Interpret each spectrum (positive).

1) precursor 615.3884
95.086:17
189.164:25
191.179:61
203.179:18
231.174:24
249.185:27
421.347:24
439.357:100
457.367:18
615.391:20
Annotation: The ion is C36H55O8+. Estimated probability 1.00. RT 370 s.
Assigned peaks: 95.086 C7H11+; 189.164 C14H21+; 191.179 C14H23+; 203.179 C15H23+; 231.174 C16H23O+; 249.185 C16H25O2+; 421.347 C30H45O+; 439.357 C30H47O2+; 457.367 C30H49O3+; 615.391 precursor

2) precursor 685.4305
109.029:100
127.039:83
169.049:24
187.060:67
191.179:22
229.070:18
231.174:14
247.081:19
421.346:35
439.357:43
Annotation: The ion is C40H61O9+. Estimated probability 0.91. RT 371 s.
Assigned peaks: 109.029 C6H5O2+; 127.039 C6H7O3+; 169.049 C8H9O4+; 187.060 C8H11O5+; 191.179 C14H23+; 229.070 C10H13O6+; 231.174 C16H23O+; 247.081 C10H15O7+; 421.346 C30H45O+; 439.357 C30H47O2+

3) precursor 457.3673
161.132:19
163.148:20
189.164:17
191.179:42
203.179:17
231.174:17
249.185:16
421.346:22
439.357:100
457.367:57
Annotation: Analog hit: Panaxadiol | CC1(C)CCCC(C)(C2CCC3(C)C2C(O)CC2C4(C)CCC(O)C(C)(C)C4CCC23C)O1 | [M+H-H2O]+ | delta +13.9793 | +O -H2. Ion formula C30H49O3+. The formula is firmer than the structure. May be an in-source fragment of scan 1. RT 371 s.
Assigned peaks: 161.132 C12H17+; 163.148 C12H19+; 189.164 C14H21+; 191.179 C14H23+; 203.179 C15H23+; 231.174 C16H23O+; 249.185 C16H25O2+; 421.346 C30H45O+; 439.357 C30H47O2+; 457.367 precursor

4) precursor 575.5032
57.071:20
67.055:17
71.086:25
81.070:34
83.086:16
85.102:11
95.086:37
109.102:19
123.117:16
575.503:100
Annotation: Ion C37H67O4+, likely [M+H-H2O]+ of C37H68O5; structure open. Estimated probability 0.93. RT 371 s.
Assigned peaks: 57.071 C4H9+; 67.055 C5H7+; 71.086 C5H11+; 81.070 C6H9+; 83.086 C6H11+; 85.102 C6H13+; 95.086 C7H11+; 109.102 C8H13+; 123.117 C9H15+; 575.503 precursor

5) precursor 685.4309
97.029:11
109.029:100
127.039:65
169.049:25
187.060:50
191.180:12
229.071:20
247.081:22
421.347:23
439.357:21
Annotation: The ion is C40H61O9+. Estimated probability 0.91. RT 372 s.
Assigned peaks: 97.029 C5H5O2+; 109.029 C6H5O2+; 127.039 C6H7O3+; 169.049 C8H9O4+; 187.060 C8H11O5+; 191.180 C14H23+; 229.071 C10H13O6+; 247.081 C10H15O7+; 421.347 C30H45O+; 439.357 C30H47O2+

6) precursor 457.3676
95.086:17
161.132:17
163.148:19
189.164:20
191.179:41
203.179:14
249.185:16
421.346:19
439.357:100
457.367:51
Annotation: Level 3: related to the [M+H-H2O]+ ion of Obeticholic acid, CCC1C(O)C2C3CCC(C(C)CCC(=O)O)C3(C)CCC2C2(C)CCC(O)CC12, with +C4H6 (+54.0470 Da). That gives C30H49O3+. The link is tentative. May be an in-source fragment of scan 1. RT 372 s.
Assigned peaks: 95.086 C7H11+; 161.132 C12H17+; 163.148 C12H19+; 189.164 C14H21+; 191.179 C14H23+; 203.179 C15H23+; 249.185 C16H25O2+; 421.346 C30H45O+; 439.357 C30H47O2+; 457.367 precursor

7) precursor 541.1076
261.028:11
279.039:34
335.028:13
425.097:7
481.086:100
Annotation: No annotation. RT 373 s.

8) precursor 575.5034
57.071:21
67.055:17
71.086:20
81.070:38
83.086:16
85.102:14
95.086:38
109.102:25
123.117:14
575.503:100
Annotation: Ion C37H67O4+, likely [M+H-H2O]+ of C37H68O5; structure open. Likely class: Glycerolipids. Estimated probability 0.94. RT 373 s.
Assigned peaks: 57.071 C4H9+; 67.055 C5H7+; 71.086 C5H11+; 81.070 C6H9+; 83.086 C6H11+; 85.102 C6H13+; 95.086 C7H11+; 109.102 C8H13+; 123.117 C9H15+; 575.503 precursor

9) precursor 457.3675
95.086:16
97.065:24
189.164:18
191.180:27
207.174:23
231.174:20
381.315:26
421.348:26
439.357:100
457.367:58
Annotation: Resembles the [M+H-H2O]+ spectrum of Panaxadiol (CC1(C)CCCC(C)(C2CCC3(C)C2C(O)CC2C4(C)CCC(O)C(C)(C)C4CCC23C)O1, m/z 443.3884); the precursor differs by +O -H2. That gives C30H49O3+. The link is tentative. RT 374 s.
Assigned peaks: 95.086 C7H11+; 97.065 C6H9O+; 189.164 C14H21+; 191.180 C14H23+; 207.174 C14H23O+; 231.174 C16H23O+; 421.348 C30H45O+; 439.357 C30H47O2+; 457.367 precursor

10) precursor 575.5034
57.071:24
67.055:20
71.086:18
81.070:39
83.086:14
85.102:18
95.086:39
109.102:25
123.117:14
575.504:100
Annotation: Ion C37H67O4+, likely [M+H-H2O]+ of C37H68O5; structure open. Estimated probability 0.95. RT 374 s.
Assigned peaks: 57.071 C4H9+; 67.055 C5H7+; 71.086 C5H11+; 81.070 C6H9+; 83.086 C6H11+; 85.102 C6H13+; 95.086 C7H11+; 109.102 C8H13+; 123.117 C9H15+; 575.504 precursor

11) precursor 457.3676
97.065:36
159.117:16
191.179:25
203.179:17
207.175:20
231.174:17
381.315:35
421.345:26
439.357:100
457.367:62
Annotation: The ion is C30H49O3+. Estimated probability 1.00. RT 375 s.
Assigned peaks: 97.065 C6H9O+; 159.117 C12H15+; 191.179 C14H23+; 203.179 C15H23+; 207.175 C14H23O+; 231.174 C16H23O+; 381.315 C27H41O+; 421.345 C30H45O+; 439.357 C30H47O2+; 457.367 precursor

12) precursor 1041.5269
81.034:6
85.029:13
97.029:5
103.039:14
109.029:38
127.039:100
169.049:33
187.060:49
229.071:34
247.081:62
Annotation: The ion is C52H81O21+. Estimated probability 0.98. RT 375 s.
Assigned peaks: 81.034 C5H5O+; 85.029 C4H5O2+; 97.029 C5H5O2+; 103.039 C4H7O3+; 109.029 C6H5O2+; 127.039 C6H7O3+; 169.049 C8H9O4+; 187.060 C8H11O5+; 229.071 C10H13O6+; 247.081 C10H15O7+

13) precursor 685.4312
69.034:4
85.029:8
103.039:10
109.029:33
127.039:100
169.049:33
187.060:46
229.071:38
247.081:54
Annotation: The ion is C40H61O9+. Estimated probability 0.95. RT 376 s.
Assigned peaks: 69.034 C4H5O+; 85.029 C4H5O2+; 103.039 C4H7O3+; 109.029 C6H5O2+; 127.039 C6H7O3+; 169.049 C8H9O4+; 187.060 C8H11O5+; 229.071 C10H13O6+; 247.081 C10H15O7+

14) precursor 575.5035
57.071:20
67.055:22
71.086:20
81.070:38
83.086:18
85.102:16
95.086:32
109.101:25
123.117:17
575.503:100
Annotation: Ion C37H67O4+, likely [M+H-H2O]+ of C37H68O5; structure open. Estimated probability 0.94. RT 376 s.
Assigned peaks: 57.071 C4H9+; 67.055 C5H7+; 71.086 C5H11+; 81.070 C6H9+; 83.086 C6H11+; 85.102 C6H13+; 95.086 C7H11+; 109.101 C8H13+; 123.117 C9H15+; 575.503 precursor

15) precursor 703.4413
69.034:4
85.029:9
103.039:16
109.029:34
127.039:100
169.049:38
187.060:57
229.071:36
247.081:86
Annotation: The ion is C40H63O10+. Estimated probability 0.98. RT 376 s.
Assigned peaks: 69.034 C4H5O+; 85.029 C4H5O2+; 103.039 C4H7O3+; 109.029 C6H5O2+; 127.039 C6H7O3+; 169.049 C8H9O4+; 187.060 C8H11O5+; 229.071 C10H13O6+; 247.081 C10H15O7+

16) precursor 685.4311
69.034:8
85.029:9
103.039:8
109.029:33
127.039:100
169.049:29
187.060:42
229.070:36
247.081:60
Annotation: The ion is C40H61O9+. Estimated probability 0.95. RT 376 s.
Assigned peaks: 69.034 C4H5O+; 85.029 C4H5O2+; 103.039 C4H7O3+; 109.029 C6H5O2+; 127.039 C6H7O3+; 169.049 C8H9O4+; 187.060 C8H11O5+; 229.070 C10H13O6+; 247.081 C10H15O7+

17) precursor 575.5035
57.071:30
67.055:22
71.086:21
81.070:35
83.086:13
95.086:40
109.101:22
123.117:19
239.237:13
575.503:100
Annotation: Ion C37H67O4+, likely [M+H-H2O]+ of C37H68O5; structure open. Estimated probability 0.94. RT 377 s.
Assigned peaks: 57.071 C4H9+; 67.055 C5H7+; 71.086 C5H11+; 81.070 C6H9+; 83.086 C6H11+; 95.086 C7H11+; 109.101 C8H13+; 123.117 C9H15+; 239.237 C16H31O+; 575.503 precursor

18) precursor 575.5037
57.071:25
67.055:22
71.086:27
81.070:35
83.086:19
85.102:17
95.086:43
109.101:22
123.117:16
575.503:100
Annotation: Ion C37H67O4+, likely [M+H-H2O]+ of C37H68O5; structure open. Estimated probability 0.95. RT 377 s.
Assigned peaks: 57.071 C4H9+; 67.055 C5H7+; 71.086 C5H11+; 81.070 C6H9+; 83.086 C6H11+; 85.102 C6H13+; 95.086 C7H11+; 109.101 C8H13+; 123.117 C9H15+; 575.503 precursor

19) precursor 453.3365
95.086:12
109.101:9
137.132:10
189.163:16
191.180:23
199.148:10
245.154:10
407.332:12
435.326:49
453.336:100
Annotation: The ion is C30H45O3+. Likely class: Prenol lipids. Estimated probability 1.00. RT 377 s.
Assigned peaks: 95.086 C7H11+; 109.101 C8H13+; 137.132 C10H17+; 189.163 C14H21+; 191.180 C14H23+; 199.148 C15H19+; 245.154 C16H21O2+; 407.332 C29H43O+; 435.326 C30H43O2+; 453.336 precursor

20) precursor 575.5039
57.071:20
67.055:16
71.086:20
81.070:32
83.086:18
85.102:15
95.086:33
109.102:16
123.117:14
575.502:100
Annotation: Ion C37H67O4+, likely [M+H-H2O]+ of C37H68O5; structure open. Estimated probability 0.95. RT 378 s.
Assigned peaks: 57.071 C4H9+; 67.055 C5H7+; 71.086 C5H11+; 81.070 C6H9+; 83.086 C6H11+; 85.102 C6H13+; 95.086 C7H11+; 109.102 C8H13+; 123.117 C9H15+; 575.502 precursor

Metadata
Organism: Psorothamnus spinosus
Mass spectrometer: Orbitrap Fusion
Setting: botanical garden, adult live plants
Dataset: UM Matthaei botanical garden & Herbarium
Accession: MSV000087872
